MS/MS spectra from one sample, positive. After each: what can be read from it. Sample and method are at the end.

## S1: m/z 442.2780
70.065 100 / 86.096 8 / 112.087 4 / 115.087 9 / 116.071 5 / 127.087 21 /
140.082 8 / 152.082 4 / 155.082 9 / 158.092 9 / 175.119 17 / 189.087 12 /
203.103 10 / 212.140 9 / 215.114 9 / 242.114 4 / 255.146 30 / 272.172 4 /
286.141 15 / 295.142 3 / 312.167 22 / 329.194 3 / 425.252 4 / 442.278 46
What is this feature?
Likely formula C19H35N7O5 ([M+H]+, ion C19H36N7O5+). RT 1.6 min.

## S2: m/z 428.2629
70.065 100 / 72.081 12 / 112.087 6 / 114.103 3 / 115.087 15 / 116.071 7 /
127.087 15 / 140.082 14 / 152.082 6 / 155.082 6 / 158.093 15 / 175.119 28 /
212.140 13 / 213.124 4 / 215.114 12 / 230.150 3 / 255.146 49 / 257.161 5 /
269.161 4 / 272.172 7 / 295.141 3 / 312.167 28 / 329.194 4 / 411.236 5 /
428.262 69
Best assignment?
Likely formula C18H33N7O5 ([M+H]+, ion C18H34N7O5+). RT 1.5 min.
Ranked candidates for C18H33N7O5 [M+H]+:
  CC(C)C(N)C(=O)NCC(=O)N1CCCC1C(=O)NC(CCCNC(=N)N)C(=O)O (in silico) (11%)
  other (89%)

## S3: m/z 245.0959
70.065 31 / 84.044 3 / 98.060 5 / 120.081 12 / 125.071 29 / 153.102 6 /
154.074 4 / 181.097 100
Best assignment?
Likely formula C10H16N2O3S ([M+H]+, ion C10H17N2O3S+). RT 1.7 min.
Ranked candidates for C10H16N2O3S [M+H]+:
  Cyclo(L-Pro-OMet), C[S+]([O-])CCC1NC(=O)C2CCCN2C1=O (55%)
  other (45%)

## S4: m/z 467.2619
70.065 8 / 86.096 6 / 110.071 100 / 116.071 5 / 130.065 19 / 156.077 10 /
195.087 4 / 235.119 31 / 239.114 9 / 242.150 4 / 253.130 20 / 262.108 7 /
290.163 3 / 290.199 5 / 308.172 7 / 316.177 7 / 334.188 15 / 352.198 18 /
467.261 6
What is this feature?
Likely formula C21H34N6O6 ([M+H]+, ion C21H35N6O6+). RT 1.6 min.
Ranked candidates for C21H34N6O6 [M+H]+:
  CC(C)CC(N)C(=O)NC(C(=O)NC(Cc1cnc[nH]1)C(=O)N1CCCC1C(=O)O)C(C)O (in silico) (8%)
  CCC(C)C(N)C(=O)NC(C(=O)NC(Cc1cnc[nH]1)C(=O)N1CCCC1C(=O)O)C(C)O (in silico) (4%)
  other (88%)

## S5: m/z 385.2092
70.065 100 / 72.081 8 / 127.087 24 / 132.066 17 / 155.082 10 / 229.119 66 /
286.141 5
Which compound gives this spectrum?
Likely formula C17H28N4O6 ([M+H]+, ion C17H29N4O6+). RT 1.7 min.
Ranked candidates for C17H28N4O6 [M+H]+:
  CC(C)C(N)C(=O)NCC(=O)N1CCCC1C(=O)N1CC(O)CC1C(=O)O (in silico) (19%)
  other (81%)

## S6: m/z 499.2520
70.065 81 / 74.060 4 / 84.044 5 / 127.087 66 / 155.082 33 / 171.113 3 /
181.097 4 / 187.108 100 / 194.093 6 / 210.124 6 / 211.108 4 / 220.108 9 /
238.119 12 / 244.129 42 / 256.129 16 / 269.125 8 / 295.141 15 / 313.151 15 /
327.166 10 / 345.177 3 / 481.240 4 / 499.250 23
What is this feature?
Likely formula C21H34N6O8 ([M+H]+, ion C21H35N6O8+). RT 1.7 min.
Ranked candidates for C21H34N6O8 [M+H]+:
  CC(NC(=O)C1CCCN1C(=O)CNC(=O)C(NC(=O)C1CCCN1C(=O)CN)C(C)O)C(=O)O (in silico) (18%)
  other (82%)

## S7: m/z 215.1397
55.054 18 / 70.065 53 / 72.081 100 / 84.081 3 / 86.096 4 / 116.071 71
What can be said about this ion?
[M+H]+, C10H18N2O3, CC(C)C(N)C(=O)N1CCCC1C(=O)O, Valylproline [level 2]. RT 1.5 min.

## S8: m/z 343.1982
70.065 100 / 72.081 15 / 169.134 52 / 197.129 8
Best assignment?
Likely formula C15H26N4O5 ([M+H]+, ion C15H27N4O5+). RT 1.6 min.
Ranked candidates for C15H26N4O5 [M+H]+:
  CC(NC(=O)CNC(=O)C(NC(=O)C1CCCN1)C(C)C)C(=O)O (in silico) (19%)
  other (81%)

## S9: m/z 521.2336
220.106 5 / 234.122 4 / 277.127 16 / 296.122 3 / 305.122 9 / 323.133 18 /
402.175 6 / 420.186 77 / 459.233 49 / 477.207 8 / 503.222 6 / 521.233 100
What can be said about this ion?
Likely formula C21H34N6O8 ([M+Na]+, ion C21H34N6NaO8+). Another ion of the same compound would help confirm this. RT 1.6 min.

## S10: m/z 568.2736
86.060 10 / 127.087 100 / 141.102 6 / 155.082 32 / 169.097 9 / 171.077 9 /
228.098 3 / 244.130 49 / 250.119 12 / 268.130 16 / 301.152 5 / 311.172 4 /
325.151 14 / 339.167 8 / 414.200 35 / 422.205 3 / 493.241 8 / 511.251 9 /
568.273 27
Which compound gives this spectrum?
Likely formula C24H37N7O9 ([M+H]+, ion C24H38N7O9+). RT 1.5 min.

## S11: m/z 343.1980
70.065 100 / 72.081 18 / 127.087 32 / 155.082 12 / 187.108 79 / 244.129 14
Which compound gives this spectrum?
Likely formula C15H26N4O5 ([M+H]+, ion C15H27N4O5+). RT 1.8 min.
Ranked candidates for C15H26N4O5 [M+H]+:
  CC(NC(=O)C1CCCN1C(=O)CNC(=O)C(N)C(C)C)C(=O)O (in silico) (23%)
  other (77%)

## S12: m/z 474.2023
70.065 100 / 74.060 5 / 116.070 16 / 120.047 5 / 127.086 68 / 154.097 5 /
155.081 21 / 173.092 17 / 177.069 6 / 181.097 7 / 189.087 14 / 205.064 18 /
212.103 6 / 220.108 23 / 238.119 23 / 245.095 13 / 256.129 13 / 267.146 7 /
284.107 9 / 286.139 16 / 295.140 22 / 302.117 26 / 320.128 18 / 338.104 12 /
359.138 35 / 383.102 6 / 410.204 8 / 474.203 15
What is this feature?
Likely formula C19H31N5O7S ([M+H]+, ion C19H32N5O7S+). RT 1.6 min.
Ranked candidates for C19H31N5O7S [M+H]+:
  CS(=O)CCC(NC(=O)C1CCCN1C(=O)CN)C(=O)NCC(=O)N1CCCC1C(=O)O (in silico) (15%)
  other (85%)

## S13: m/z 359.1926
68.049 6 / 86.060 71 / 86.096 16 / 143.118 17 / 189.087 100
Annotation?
Likely formula C15H26N4O6 ([M+H]+, ion C15H27N4O6+). Likely class: Carboxylic acids and derivatives. RT 1.8 min.
Ranked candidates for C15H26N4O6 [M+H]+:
  CC(C)CC(NC(=O)CN)C(=O)N1CC(O)CC1C(=O)NCC(=O)O (in silico) (10%)
  CCC(C)C(NC(=O)CN)C(=O)N1CC(O)CC1C(=O)NCC(=O)O (in silico) (4%)
  other (86%)

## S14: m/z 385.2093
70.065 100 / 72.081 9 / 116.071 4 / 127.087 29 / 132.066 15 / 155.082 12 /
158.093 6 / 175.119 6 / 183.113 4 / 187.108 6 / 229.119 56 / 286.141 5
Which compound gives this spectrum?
Likely formula C17H28N4O6 ([M+H]+, ion C17H29N4O6+). RT 1.5 min.
Ranked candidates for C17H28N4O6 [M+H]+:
  CC(C)C(N)C(=O)NCC(=O)N1CCCC1C(=O)N1CC(O)CC1C(=O)O (in silico) (19%)
  other (81%)

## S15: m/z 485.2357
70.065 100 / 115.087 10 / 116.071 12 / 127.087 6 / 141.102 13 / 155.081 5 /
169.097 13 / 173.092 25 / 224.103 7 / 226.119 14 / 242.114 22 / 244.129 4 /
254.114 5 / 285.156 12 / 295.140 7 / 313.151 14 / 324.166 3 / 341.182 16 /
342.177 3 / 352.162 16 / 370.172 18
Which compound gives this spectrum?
Likely formula C20H32N6O8 ([M+H]+, ion C20H33N6O8+). RT 1.8 min.

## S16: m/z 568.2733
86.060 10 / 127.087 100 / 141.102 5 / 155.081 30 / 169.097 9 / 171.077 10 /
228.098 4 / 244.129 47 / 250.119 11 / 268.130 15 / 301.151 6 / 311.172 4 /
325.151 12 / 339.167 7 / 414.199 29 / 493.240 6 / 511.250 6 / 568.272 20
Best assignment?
Likely formula C24H37N7O9 ([M+H]+, ion C24H38N7O9+). Likely class: Polypeptides. RT 1.6 min.

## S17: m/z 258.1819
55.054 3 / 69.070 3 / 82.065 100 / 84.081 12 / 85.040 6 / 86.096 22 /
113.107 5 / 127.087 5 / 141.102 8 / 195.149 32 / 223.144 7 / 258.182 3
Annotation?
Best ion formula, uncertain: C12H24N3O3+. RT 1.5 min.

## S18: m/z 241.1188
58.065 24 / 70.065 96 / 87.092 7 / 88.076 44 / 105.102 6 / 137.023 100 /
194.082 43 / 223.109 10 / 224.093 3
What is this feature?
Likely formula C11H16N2O4 ([M+H]+, ion C11H17N2O4+). RT 1.6 min.
Ranked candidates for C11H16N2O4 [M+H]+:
  NCCC(O)CNC(=O)c1cccc(O)c1O (in silico) (6%)
  NCCC(O)CNC(=O)c1cc(O)ccc1O (in silico) (5%)
  other (89%)

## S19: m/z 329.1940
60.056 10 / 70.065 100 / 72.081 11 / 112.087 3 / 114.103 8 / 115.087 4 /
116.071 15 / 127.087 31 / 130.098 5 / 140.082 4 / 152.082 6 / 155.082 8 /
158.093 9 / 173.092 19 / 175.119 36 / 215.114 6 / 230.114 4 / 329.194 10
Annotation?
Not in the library, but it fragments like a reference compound (CCC(C)C(N)C(=O)N1CCCC1C(=O)NC(CCCN=C(N)N)C(=O)O) offset by -56.0626 = -C4H8. Formula C13H24N6O4, [M+H]+. The formula is firmer than the structure. RT 1.5 min.

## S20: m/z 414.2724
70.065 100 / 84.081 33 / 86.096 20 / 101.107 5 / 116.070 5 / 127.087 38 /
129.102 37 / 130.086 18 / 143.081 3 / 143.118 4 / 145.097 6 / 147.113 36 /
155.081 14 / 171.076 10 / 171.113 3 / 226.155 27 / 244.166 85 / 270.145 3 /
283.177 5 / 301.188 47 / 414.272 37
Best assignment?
Likely formula C19H35N5O5 ([M+H]+, ion C19H36N5O5+). RT 1.5 min.

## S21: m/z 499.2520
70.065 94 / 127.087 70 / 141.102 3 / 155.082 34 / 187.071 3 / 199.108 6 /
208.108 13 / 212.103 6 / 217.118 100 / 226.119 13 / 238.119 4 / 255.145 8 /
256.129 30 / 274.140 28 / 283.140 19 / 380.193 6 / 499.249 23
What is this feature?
Likely formula C21H34N6O8 ([M+H]+, ion C21H35N6O8+). Likely class: Polypeptides. RT 1.6 min.
Ranked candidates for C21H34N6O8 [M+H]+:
  CC(NC(=O)C1CCCN1C(=O)CN)C(=O)NCC(=O)N1CCCC1C(=O)NC(C(=O)O)C(C)O (in silico) (11%)
  other (89%)

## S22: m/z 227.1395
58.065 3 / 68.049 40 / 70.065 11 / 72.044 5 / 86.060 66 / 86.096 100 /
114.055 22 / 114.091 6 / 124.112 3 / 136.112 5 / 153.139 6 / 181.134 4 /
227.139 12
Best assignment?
C11H18N2O3, seen as [M+H]+. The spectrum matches cyclo(L-Leu-L-4-Hyp), CC(C)CC1NC(=O)C2CC(O)CN2C1=O (MSI level 2). Regioisomers cannot be ruled out by MS2. RT 1.6 min.

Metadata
Sample origin: Burkholderia
Instrument: Orbitrap ID-X
Method: Orbitrap ID-X LC-MS/MS
Medium: 2S4G
Extract: butanol
Study: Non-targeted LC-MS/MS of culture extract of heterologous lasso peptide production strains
